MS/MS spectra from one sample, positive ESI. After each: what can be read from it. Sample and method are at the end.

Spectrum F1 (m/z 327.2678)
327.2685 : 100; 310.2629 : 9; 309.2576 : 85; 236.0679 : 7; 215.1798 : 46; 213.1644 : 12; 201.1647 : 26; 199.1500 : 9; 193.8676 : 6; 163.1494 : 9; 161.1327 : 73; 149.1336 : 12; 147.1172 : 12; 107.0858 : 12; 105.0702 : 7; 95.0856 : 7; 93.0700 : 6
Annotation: Ion formula C23H35O+; adduct and structure open. Likely class: Steroids and steroid derivatives. tR 5.5 min.
Fragment ions: 327.2685 precursor | 309.2576 C23H33+ loss of H2O | 215.1798 C16H23+ | 213.1644 C16H21+ | 201.1647 C15H21+ | 161.1327 C12H17+ | 147.1172 C11H15+ | 107.0858 C8H11+ | 105.0702 C8H9+ | 95.0856 C7H11+ | 93.0700 C7H9+

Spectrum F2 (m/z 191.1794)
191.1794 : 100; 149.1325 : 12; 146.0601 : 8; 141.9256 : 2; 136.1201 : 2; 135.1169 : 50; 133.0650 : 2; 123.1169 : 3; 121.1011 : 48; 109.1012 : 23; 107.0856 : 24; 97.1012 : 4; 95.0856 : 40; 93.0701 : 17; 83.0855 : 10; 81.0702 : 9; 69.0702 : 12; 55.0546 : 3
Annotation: Ion formula C14H23+; adduct and structure open. tR 5.6 min.
Fragment ions: 191.1794 precursor | 149.1325 C11H17+ loss of C3H6 | 135.1169 C10H15+ loss of C4H8 | 123.1169 C9H15+ loss of C5H8 | 121.1011 C9H13+ loss of C5H10 | 109.1012 C8H13+ loss of C6H10 | 107.0856 C8H11+ loss of C6H12 | 97.1012 C7H13+ loss of C7H10 | 95.0856 C7H11+ loss of C7H12 | 93.0701 C7H9+ loss of C7H14 | 83.0855 C6H11+ | 81.0702 C6H9+ | 69.0702 C5H9+ | 55.0546 C4H7+

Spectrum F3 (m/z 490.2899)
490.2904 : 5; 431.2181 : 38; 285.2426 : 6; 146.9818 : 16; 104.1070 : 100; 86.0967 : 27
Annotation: LPC 14:0, C22H46NO7P, [M+Na]+ (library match). Compound class: lysophosphatidylcholine. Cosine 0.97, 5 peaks. tR 5.6 min.
Fragment ions: 490.2904 precursor | 431.2181 C19H37NaO7P+ loss of C3H9N | 285.2426 C17H33O3+ | 146.9818 C2H5NaO4P+ | 104.1070 C5H14NO+ | 86.0967 C5H12N+

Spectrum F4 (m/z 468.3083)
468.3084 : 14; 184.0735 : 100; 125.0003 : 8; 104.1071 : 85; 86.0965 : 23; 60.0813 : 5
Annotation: Level 3: LPC 14:0 | C22H46NO7P | [M+H]+. tR 5.6 min.
Fragment ions: 468.3084 precursor | 184.0735 C5H15NO4P+ | 125.0003 C2H6O4P+ | 104.1071 C5H14NO+ | 86.0965 C5H12N+ | 60.0813 C3H10N+

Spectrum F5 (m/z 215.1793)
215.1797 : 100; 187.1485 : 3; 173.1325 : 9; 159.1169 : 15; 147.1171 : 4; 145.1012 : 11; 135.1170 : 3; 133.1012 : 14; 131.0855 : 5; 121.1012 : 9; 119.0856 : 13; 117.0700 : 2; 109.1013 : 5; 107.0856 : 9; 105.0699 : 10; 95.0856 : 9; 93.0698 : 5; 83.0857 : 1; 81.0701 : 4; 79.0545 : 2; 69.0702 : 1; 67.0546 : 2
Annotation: Ion formula C16H23+; adduct and structure open. tR 5.7 min.
Fragment ions: 215.1797 precursor | 187.1485 C14H19+ loss of C2H4 | 173.1325 C13H17+ loss of C3H6 | 159.1169 C12H15+ loss of C4H8 | 147.1171 C11H15+ loss of C5H8 | 145.1012 C11H13+ loss of C5H10 | 135.1170 C10H15+ loss of C6H8 | 133.1012 C10H13+ loss of C6H10 | 131.0855 C10H11+ loss of C6H12 | 121.1012 C9H13+ loss of C7H10 | 119.0856 C9H11+ loss of C7H12 | 117.0700 C9H9+ loss of C7H14 | 109.1013 C8H13+ | 107.0856 C8H11+ | 105.0699 C8H9+ | 95.0856 C7H11+ | 93.0698 C7H9+ | 83.0857 C6H11+ | 81.0701 C6H9+ | 79.0545 C6H7+ | 69.0702 C5H9+ | 67.0546 C5H7+

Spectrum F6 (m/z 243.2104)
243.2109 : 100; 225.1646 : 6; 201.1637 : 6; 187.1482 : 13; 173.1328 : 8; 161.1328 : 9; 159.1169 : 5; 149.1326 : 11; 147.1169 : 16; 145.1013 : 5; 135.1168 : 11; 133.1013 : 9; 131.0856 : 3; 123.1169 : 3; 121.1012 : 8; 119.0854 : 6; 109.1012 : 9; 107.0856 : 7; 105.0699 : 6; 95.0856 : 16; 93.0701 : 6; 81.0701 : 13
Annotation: Ion formula C18H27+; adduct and structure open. tR 5.7 min.
Fragment ions: 243.2109 precursor | 201.1637 C15H21+ loss of C3H6 | 187.1482 C14H19+ loss of C4H8 | 173.1328 C13H17+ loss of C5H10 | 161.1328 C12H17+ loss of C6H10 | 159.1169 C12H15+ loss of C6H12 | 149.1326 C11H17+ loss of C7H10 | 147.1169 C11H15+ loss of C7H12 | 145.1013 C11H13+ loss of C7H14 | 135.1168 C10H15+ | 133.1013 C10H13+ | 131.0856 C10H11+ | 123.1169 C9H15+ | 121.1012 C9H13+ | 119.0854 C9H11+ | 109.1012 C8H13+ | 107.0856 C8H11+ | 105.0699 C8H9+ | 95.0856 C7H11+ | 93.0701 C7H9+ | 81.0701 C6H9+

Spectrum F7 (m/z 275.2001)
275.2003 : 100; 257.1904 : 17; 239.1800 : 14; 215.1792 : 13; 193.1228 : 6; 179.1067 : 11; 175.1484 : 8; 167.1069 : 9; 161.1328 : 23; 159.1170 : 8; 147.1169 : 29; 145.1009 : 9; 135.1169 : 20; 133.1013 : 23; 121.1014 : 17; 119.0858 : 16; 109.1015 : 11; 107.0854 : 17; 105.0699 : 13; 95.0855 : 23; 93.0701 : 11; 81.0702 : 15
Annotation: Ion formula C18H27O2+; adduct and structure open. Likely class: Fatty Acyls. tR 5.7 min.
Fragment ions: 275.2003 precursor | 257.1904 C18H25O+ loss of H2O | 239.1800 C18H23+ loss of 2 H2O | 215.1792 C16H23+ loss of C2H4O2 | 193.1228 C12H17O2+ loss of C6H10 | 179.1067 C11H15O2+ loss of C7H12 | 175.1484 C13H19+ | 167.1069 C10H15O2+ | 161.1328 C12H17+ | 159.1170 C12H15+ | 147.1169 C11H15+ | 145.1009 C11H13+ | 135.1169 C10H15+ | 133.1013 C10H13+ | 121.1014 C9H13+ | 119.0858 C9H11+ | 109.1015 C8H13+ | 107.0854 C8H11+ | 105.0699 C8H9+ | 95.0855 C7H11+ | 93.0701 C7H9+ | 81.0702 C6H9+

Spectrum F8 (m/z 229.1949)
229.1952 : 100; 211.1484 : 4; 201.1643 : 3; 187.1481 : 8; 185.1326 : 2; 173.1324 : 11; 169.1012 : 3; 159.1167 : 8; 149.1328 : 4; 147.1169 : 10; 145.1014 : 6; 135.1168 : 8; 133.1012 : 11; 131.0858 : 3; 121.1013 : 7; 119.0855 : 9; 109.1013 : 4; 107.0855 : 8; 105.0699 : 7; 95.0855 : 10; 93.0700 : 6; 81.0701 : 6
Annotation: Ion formula C17H25+; adduct and structure open. tR 5.7 min.
Fragment ions: 229.1952 precursor | 201.1643 C15H21+ loss of C2H4 | 187.1481 C14H19+ loss of C3H6 | 185.1326 C14H17+ loss of C3H8 | 173.1324 C13H17+ loss of C4H8 | 159.1167 C12H15+ loss of C5H10 | 149.1328 C11H17+ loss of C6H8 | 147.1169 C11H15+ loss of C6H10 | 145.1014 C11H13+ loss of C6H12 | 135.1168 C10H15+ loss of C7H10 | 133.1012 C10H13+ loss of C7H12 | 131.0858 C10H11+ loss of C7H14 | 121.1013 C9H13+ | 119.0855 C9H11+ | 109.1013 C8H13+ | 107.0855 C8H11+ | 105.0699 C8H9+ | 95.0855 C7H11+ | 93.0700 C7H9+ | 81.0701 C6H9+

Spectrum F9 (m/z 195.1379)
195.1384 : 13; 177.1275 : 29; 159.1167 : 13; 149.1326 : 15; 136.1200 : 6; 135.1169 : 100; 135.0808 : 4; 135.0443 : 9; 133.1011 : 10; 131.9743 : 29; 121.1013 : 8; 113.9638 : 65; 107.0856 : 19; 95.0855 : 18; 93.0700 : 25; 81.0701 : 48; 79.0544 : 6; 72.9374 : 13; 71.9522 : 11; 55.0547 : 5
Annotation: Likely formula C12H18O2 ([M+H]+, ion C12H19O2+). Likely class: Lactones. tR 5.7 min.
Fragment ions: 195.1384 precursor | 177.1275 C12H17O+ loss of H2O | 159.1167 C12H15+ loss of 2 H2O | 149.1326 C11H17+ loss of CH2O2 | 135.1169 C10H15+ loss of C2H4O2 | 135.0808 C9H11O+ loss of C3H8O | 133.1011 C10H13+ loss of C2H6O2 | 121.1013 C9H13+ loss of C3H6O2 | 107.0856 C8H11+ loss of C4H8O2 | 95.0855 C7H11+ | 93.0700 C7H9+ | 81.0701 C6H9+ | 79.0544 C6H7+ | 55.0547 C4H7+

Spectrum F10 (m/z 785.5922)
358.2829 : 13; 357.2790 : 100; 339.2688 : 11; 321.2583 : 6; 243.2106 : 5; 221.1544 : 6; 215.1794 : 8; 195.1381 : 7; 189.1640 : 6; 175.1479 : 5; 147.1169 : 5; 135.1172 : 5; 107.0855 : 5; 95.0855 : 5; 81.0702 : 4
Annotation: Ion formula C48H81O8+; adduct and structure open. Likely class: Steroids and steroid derivatives. tR 5.8 min.
Possible structures for C24H40O4 [2M+H]+ (probability): Deoxycholic acid, CC(CCC(=O)O)C1CCC2C3CCC4CC(O)CCC4(C)C3CC(O)C12C (0.30) | ChenoDeoxyCholic acid, CC(CCC(=O)O)C1CCC2C3C(O)CC4CC(O)CCC4(C)C3CCC12C (0.13) | Hyodeoxycholic acid, CC(CCC(=O)O)C1CCC2C3CC(O)C4CC(O)CCC4(C)C3CCC12C (0.05) | CC(CCC(=O)O)C1CCC2C3CCC4CC(O)CCC4(C)C3C(O)CC12C (0.04) | 1beta,3alpha-Dihydroxy-5beta-cholan-24-oic Acid, CC(CCC(=O)O)C1CCC2C3CCC4CC(O)CC(O)C4(C)C3CCC12C (0.03) | something else (0.45)
Fragment ions: 357.2790 C24H37O2+ | 339.2688 C24H35O+ | 321.2583 C24H33+ | 243.2106 C18H27+ | 221.1544 C14H21O2+ | 215.1794 C16H23+ | 195.1381 C12H19O2+ | 189.1640 C14H21+ | 175.1479 C13H19+ | 147.1169 C11H15+ | 135.1172 C10H15+ | 107.0855 C8H11+ | 95.0855 C7H11+ | 81.0702 C6H9+

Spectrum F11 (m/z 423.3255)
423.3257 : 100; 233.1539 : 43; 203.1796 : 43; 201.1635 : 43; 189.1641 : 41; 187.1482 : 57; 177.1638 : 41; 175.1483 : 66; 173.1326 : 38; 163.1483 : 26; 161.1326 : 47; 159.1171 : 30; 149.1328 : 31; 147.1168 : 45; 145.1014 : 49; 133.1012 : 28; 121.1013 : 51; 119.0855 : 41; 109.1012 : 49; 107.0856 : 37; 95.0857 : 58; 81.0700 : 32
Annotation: Ion formula C29H43O2+; adduct and structure open. tR 5.8 min.
Fragment ions: 423.3257 precursor | 233.1539 C15H21O2+ | 203.1796 C15H23+ | 201.1635 C15H21+ | 189.1641 C14H21+ | 187.1482 C14H19+ | 177.1638 C13H21+ | 175.1483 C13H19+ | 173.1326 C13H17+ | 163.1483 C12H19+ | 161.1326 C12H17+ | 159.1171 C12H15+ | 149.1328 C11H17+ | 147.1168 C11H15+ | 145.1014 C11H13+ | 133.1012 C10H13+ | 121.1013 C9H13+ | 119.0855 C9H11+ | 109.1012 C8H13+ | 107.0856 C8H11+ | 95.0857 C7H11+ | 81.0700 C6H9+

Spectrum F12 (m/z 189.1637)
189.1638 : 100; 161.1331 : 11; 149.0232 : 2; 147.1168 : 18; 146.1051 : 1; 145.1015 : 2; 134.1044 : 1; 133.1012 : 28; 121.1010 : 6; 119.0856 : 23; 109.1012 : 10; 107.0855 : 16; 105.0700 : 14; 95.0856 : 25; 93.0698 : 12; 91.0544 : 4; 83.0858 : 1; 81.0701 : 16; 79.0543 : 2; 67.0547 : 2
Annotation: Ion formula C14H21+; adduct and structure open. tR 5.8 min.
Fragment ions: 189.1638 precursor | 161.1331 C12H17+ loss of C2H4 | 147.1168 C11H15+ loss of C3H6 | 145.1015 C11H13+ loss of C3H8 | 133.1012 C10H13+ loss of C4H8 | 121.1010 C9H13+ loss of C5H8 | 119.0856 C9H11+ loss of C5H10 | 109.1012 C8H13+ loss of C6H8 | 107.0855 C8H11+ loss of C6H10 | 105.0700 C8H9+ loss of C6H12 | 95.0856 C7H11+ loss of C7H10 | 93.0698 C7H9+ loss of C7H12 | 91.0544 C7H7+ loss of C7H14 | 83.0858 C6H11+ | 81.0701 C6H9+ | 79.0543 C6H7+ | 67.0547 C5H7+

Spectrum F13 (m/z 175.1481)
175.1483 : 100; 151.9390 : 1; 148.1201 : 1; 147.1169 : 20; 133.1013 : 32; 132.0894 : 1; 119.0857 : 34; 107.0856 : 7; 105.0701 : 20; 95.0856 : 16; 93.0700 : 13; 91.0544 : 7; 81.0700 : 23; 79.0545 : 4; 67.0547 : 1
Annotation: Ion formula C13H19+; adduct and structure open. tR 5.8 min.
Fragment ions: 175.1483 precursor | 147.1169 C11H15+ loss of C2H4 | 133.1013 C10H13+ loss of C3H6 | 119.0857 C9H11+ loss of C4H8 | 107.0856 C8H11+ loss of C5H8 | 105.0701 C8H9+ loss of C5H10 | 95.0856 C7H11+ loss of C6H8 | 93.0700 C7H9+ loss of C6H10 | 91.0544 C7H7+ loss of C6H12 | 81.0700 C6H9+ loss of C7H10 | 79.0545 C6H7+ loss of C7H12 | 67.0547 C5H7+

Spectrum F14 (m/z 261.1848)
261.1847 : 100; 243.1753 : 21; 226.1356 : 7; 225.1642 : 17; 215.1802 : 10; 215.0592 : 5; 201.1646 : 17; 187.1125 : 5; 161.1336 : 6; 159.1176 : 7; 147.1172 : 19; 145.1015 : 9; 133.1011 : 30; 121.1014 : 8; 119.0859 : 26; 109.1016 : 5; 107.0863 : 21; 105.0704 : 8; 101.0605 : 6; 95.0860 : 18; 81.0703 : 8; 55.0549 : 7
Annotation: Ion formula C17H25O2+; adduct and structure open. May be an in-source fragment. tR 5.8 min.
Fragment ions: 261.1847 precursor | 243.1753 C17H23O+ loss of H2O | 225.1642 C17H21+ loss of 2 H2O | 215.1802 C16H23+ loss of CH2O2 | 201.1646 C15H21+ loss of C2H4O2 | 187.1125 C13H15O+ loss of C4H10O | 159.1176 C12H15+ | 147.1172 C11H15+ | 145.1015 C11H13+ | 133.1011 C10H13+ | 121.1014 C9H13+ | 119.0859 C9H11+ | 109.1016 C8H13+ | 107.0863 C8H11+ | 105.0704 C8H9+ | 101.0605 C5H9O2+ | 95.0860 C7H11+ | 81.0703 C6H9+ | 55.0549 C4H7+

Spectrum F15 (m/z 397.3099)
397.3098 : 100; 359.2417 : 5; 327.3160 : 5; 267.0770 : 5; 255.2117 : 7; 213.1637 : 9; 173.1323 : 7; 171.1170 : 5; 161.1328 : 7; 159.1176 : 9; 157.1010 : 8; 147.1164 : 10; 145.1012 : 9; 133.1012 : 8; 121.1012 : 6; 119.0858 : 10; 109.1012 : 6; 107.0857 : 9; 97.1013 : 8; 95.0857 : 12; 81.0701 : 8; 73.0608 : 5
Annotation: Ion formula C27H41O2+; adduct and structure open. Likely class: Steroids and steroid derivatives. tR 5.8 min.
Fragment ions: 397.3098 precursor | 255.2117 C19H27+ | 213.1637 C16H21+ | 173.1323 C13H17+ | 171.1170 C13H15+ | 161.1328 C12H17+ | 159.1176 C12H15+ | 157.1010 C12H13+ | 147.1164 C11H15+ | 145.1012 C11H13+ | 133.1012 C10H13+ | 121.1012 C9H13+ | 119.0858 C9H11+ | 109.1012 C8H13+ | 107.0857 C8H11+ | 97.1013 C7H13+ | 95.0857 C7H11+ | 81.0701 C6H9+

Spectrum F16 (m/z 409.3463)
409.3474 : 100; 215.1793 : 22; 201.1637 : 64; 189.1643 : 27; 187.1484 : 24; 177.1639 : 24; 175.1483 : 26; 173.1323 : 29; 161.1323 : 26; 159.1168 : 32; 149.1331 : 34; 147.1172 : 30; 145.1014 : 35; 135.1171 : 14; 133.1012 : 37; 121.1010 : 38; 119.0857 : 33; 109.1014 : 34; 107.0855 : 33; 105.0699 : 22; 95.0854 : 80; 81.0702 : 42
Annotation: Ion formula C29H45O+; adduct and structure open. tR 5.8 min.
Fragment ions: 409.3474 precursor | 215.1793 C16H23+ | 201.1637 C15H21+ | 189.1643 C14H21+ | 187.1484 C14H19+ | 177.1639 C13H21+ | 175.1483 C13H19+ | 173.1323 C13H17+ | 161.1323 C12H17+ | 159.1168 C12H15+ | 149.1331 C11H17+ | 147.1172 C11H15+ | 145.1014 C11H13+ | 135.1171 C10H15+ | 133.1012 C10H13+ | 121.1010 C9H13+ | 119.0857 C9H11+ | 109.1014 C8H13+ | 107.0855 C8H11+ | 105.0699 C8H9+ | 95.0854 C7H11+ | 81.0702 C6H9+

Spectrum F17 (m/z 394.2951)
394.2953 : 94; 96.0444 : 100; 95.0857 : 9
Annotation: Best ion formula, uncertain: C23H40NO4+. This ion alone may not settle the call. tR 5.8 min.
Fragment ions: 394.2953 precursor | 96.0444 C5H6NO+ | 95.0857 C7H11+

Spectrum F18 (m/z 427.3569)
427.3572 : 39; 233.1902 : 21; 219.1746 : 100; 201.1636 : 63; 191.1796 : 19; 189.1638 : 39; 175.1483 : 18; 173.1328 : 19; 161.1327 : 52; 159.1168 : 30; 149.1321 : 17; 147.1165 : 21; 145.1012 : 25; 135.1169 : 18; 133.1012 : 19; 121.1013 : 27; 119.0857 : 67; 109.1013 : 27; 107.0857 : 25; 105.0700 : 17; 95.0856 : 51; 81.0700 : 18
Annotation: Ion formula C29H47O2+; adduct and structure open. tR 5.9 min.
Fragment ions: 427.3572 precursor | 233.1902 C16H25O+ | 219.1746 C15H23O+ | 201.1636 C15H21+ | 191.1796 C14H23+ | 189.1638 C14H21+ | 175.1483 C13H19+ | 173.1328 C13H17+ | 161.1327 C12H17+ | 159.1168 C12H15+ | 149.1321 C11H17+ | 147.1165 C11H15+ | 145.1012 C11H13+ | 135.1169 C10H15+ | 133.1012 C10H13+ | 121.1013 C9H13+ | 119.0857 C9H11+ | 109.1013 C8H13+ | 107.0857 C8H11+ | 105.0700 C8H9+ | 95.0856 C7H11+ | 81.0700 C6H9+

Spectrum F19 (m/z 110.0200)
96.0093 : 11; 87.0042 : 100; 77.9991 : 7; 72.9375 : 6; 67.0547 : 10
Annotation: No annotation. tR 6.0 min.

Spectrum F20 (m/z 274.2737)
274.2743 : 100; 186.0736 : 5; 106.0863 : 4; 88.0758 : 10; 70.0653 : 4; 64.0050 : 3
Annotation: Ion formula C16H36NO2+; adduct and structure open. tR 6.1 min.
Possible structures (probability): Palmitic acid, CCCCCCCCCCCCCCCC(=O)O as [M+NH4]+ (0.30) | Lauryldiethanolamine, CCCCCCCCCCCCN(CCO)CCO as [M+H]+ (0.21) | something else (0.49)
Fragment ions: 274.2743 precursor | 106.0863 C4H12NO2+ | 88.0758 C4H10NO+ | 70.0653 C4H8N+

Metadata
Organism: Rattus
Mass spectrometer: Q Exactive
Preparation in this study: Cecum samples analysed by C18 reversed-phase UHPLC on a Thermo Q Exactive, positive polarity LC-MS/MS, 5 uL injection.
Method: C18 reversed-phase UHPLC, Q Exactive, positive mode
Material: cecum
Dataset: SEED - Rat Cecum
Keywords: SEED, CMI, rat, cecum
MassIVE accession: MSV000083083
